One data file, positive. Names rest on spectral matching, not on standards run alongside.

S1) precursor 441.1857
439.1785:1 298.0883:1 278.1098:3 277.1095:15 276.1080:100[C11H18NO7+ (C9H11NO2 lost)] 274.1290:1 272.1146:1 270.0477:1 203.0869:2 187.0786:3 186.0771:20 186.0521:2 169.0715:1 168.0661:12 167.0905:4 166.0863:29[C9H12NO2+] 166.0261:2 144.0655:8[C6H10NO3+] 139.0585:5 138.0539:36[C7H8NO2+] 126.0551:8[C6H8NO2+] 120.0806:18[C8H10N+]
Ion C20H29N2O9+, likely [M+H]+ of C20H28N2O9; structure open. Retention 0.7 min.

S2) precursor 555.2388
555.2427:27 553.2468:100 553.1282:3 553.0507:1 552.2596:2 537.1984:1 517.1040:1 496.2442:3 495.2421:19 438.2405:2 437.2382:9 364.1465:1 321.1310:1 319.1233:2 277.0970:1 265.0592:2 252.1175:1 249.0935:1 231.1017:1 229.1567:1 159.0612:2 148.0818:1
Not annotated. Retention 2.8 min.

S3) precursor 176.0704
176.0706:51[C10H10NO2+ precursor] 142.0865:2 134.9874:2 131.9667:1 131.0672:10 130.0650:100[C9H8N+ (CH2O2 lost)] 129.0937:2 115.0535:2 112.0569:2 103.0382:9 85.9965:3 75.0431:2
Ion C10H10NO2+, likely [M+H]+ of C10H9NO2; structure open. Retention 3.1 min.

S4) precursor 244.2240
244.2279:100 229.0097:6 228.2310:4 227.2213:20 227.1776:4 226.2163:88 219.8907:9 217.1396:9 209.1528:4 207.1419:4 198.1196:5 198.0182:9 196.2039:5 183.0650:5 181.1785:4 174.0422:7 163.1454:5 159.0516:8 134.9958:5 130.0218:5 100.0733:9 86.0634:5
No confident match or formula. Retention 4.3 min.

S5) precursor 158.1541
158.1543:100[C9H20NO+ precursor] 102.0909:22[C5H12NO+ (C4H8 lost)] 97.0992:9 95.0848:7[C7H11+ (C2H9NO lost)] 88.0765:9
Ion C9H20NO+, likely [M+H]+ of C9H19NO; structure open. Retention 4.4 min.
Candidates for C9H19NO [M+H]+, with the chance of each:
  Nonanamide, CCCCCCCCC(N)=O: 0.15
  not listed: 0.85

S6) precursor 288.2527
288.2527:100[C16H34NO3+ precursor] 276.0591:1 275.9228:1 270.8927:1 270.2451:2 269.1824:1 244.2472:1 243.2500:1 243.0980:1 242.2478:20[C15H32NO+ (CH2O2 lost)] 228.2343:1 227.1634:1 204.0933:1 202.1535:1 172.0626:1 153.9017:1 153.1265:1[C10H17O+ (C6H17NO2 lost)] 140.9880:1 139.1140:2 120.0625:4 110.0698:1 88.0739:5
The ion is C16H34NO3+. Class: Carboxylic acids and derivatives. Retention 4.7 min.

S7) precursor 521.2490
519.3295:7 519.2736:14 518.3281:3 501.3047:4 266.0825:6 265.0821:65[C12H13N2O5+] 264.2750:4 257.1741:52[C14H25O4+] 252.2701:4 248.0774:12 247.0709:100[C12H11N2O4+] 220.0829:5 219.0771:31 191.0880:4 182.0425:6 165.0397:10[C5H9O6+] 164.0332:94[C8H6NO3+] 156.1104:13 155.1076:70 137.0420:7 136.0382:68[C7H6NO2+] 109.1007:8[C8H13+]
Ion C26H37N2O9+, likely [M+H]+ of C26H36N2O9; structure open. Class: Benzene and substituted derivatives. Retention 5.5 min.

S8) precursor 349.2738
349.2768:19[C22H37O3+ precursor] 332.2671:19 331.2627:100[C22H35O2+ (H2O lost)] 331.2186:8 304.2687:8 303.2702:28 289.1767:7 285.3060:6 285.2602:7 272.1943:10 271.1888:23 221.1862:8 211.1703:23 202.1539:6 185.1331:7 185.0813:6 151.1482:67[C11H19+ (C11H18O3 lost)] 117.0671:6 109.0980:18 107.0879:8 95.0857:39[C7H11+] 81.0685:18
The ion is C22H37O3+. Retention 5.5 min.
Candidates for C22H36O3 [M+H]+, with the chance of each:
  COCC1CC2(C)C(CCC3C2CCC2(C)C3CCC2(C)O)CC1=O: 0.10
  2-[(Z)-1-hydroxyhexadec-10-enylidene]cyclohexane-1,3-dione, CCCCCC=CCCCCCCCCC(O)=C1C(=O)CCCC1=O: 0.03
  not listed: 0.87

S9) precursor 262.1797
262.1795:100[C16H24NO2+ precursor] 246.2905:1 245.1756:6 244.1696:35[C16H22NO+ (H2O lost)] 235.1719:1 230.1512:4 230.1049:1 229.1460:22[C15H19NO+•] 228.1370:2[C15H18NO+ (CH6O lost)] 214.1216:2[C14H16NO+ (C2H8O lost)] 197.0902:1 189.1245:1 188.1068:3[C12H14NO+ (C4H10O lost)] 173.0858:1 173.0399:1 172.9512:1 160.0757:1 153.1226:1 143.0801:1 131.0461:1 119.0840:1 97.1014:1
Ion C16H24NO2+, likely [M+H]+ of C16H23NO2; structure open. Retention 5.6 min.

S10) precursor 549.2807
547.3434:20 507.3773:6 286.2043:5 285.2086:20 266.0861:6 265.0817:69[C12H13N2O5+] 248.0734:10 247.0707:96[C12H11N2O4+] 229.0603:8 219.0754:34[C11H11N2O3+] 199.1249:6 184.1431:8 183.1380:56[C11H19O2+] 182.0439:9[C8H8NO4+] 165.0358:7 164.0343:100[C8H6NO3+] 154.0501:9[C7H8NO3+] 138.1383:6 137.1348:6 137.0427:12 136.0397:45[C7H6NO2+] 89.0584:8
C28H40N2O9, [M+H]+: Antimycin A or an isomer (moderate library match). c1ccc(NC=O)c(O)c1C(=O)NC1C(=O)OC(C)C(OC(=O)CC(C)C)C(CCCCCC)C(=O)OC1C. Belongs to Organic acids and derivatives > Carboxylic acids and derivatives. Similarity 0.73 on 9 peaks. Retention 6.0 min.

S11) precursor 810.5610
810.5582:100[C41H80NO14+ precursor] 808.4647:2 807.4148:2 794.5338:3 793.5250:7 292.2369:2 291.2323:14 273.2208:2[C19H29O+] 248.2104:2 247.2057:12[C17H27O+] 221.1368:2[C10H21O5+] 209.1173:2[C12H17O3+] 177.1137:6[C11H15NO+•] 175.0963:2[C8H15O4+] 165.0908:3[C10H13O2+] 147.0812:2 133.0854:17[C6H13O3+] 131.0704:4[C6H11O3+] 121.0634:3 89.0589:8[C4H9O2+] 87.0434:4[C4H7O2+] 85.1005:2[C6H13+]
The ion is C41H80NO14+. Retention 6.3 min.

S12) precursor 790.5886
790.5905:100[C39H84NO14+ precursor] 787.5016:1 774.5636:3 773.5606:7[C39H81O14+ (NH3 lost)] 271.2612:2 265.1630:1[C12H25O6+] 227.2373:1[C15H31O+] 221.1391:3 183.2120:4 178.1139:1 177.1123:8[C8H17O4+] 133.0852:22[C6H13O3+] 131.0727:1 127.1467:1 117.0915:3[C6H13O2+] 113.1326:2[C8H17+] 111.1182:1 99.1190:2 89.0593:23[C4H9O2+] 87.0449:3 85.1014:3[C6H13+] 83.0862:1[C6H11+]
Ion C39H84NO14+, likely [M+NH4]+ of C39H80O14; structure open. Class: Organooxygen compounds. Retention 6.8 min.
Candidates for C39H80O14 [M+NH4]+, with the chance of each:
  CCCCCCCCCCCCCOCCOCCOCCOCCOCCOCCOCCOCCOCCOCCOCCOCCOCCO: 0.37
  CC(C)CCCCCCCCCCOCCOCCOCCOCCOCCOCCOCCOCCOCCOCCOCCOCCOCCO: 0.06
  not listed: 0.57

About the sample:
Source: Homo sapiens
Acquired on: maXis
Study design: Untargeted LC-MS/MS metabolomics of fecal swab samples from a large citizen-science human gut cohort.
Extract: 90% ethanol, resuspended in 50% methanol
Material: feces
Title: AmericanGut3K dataset
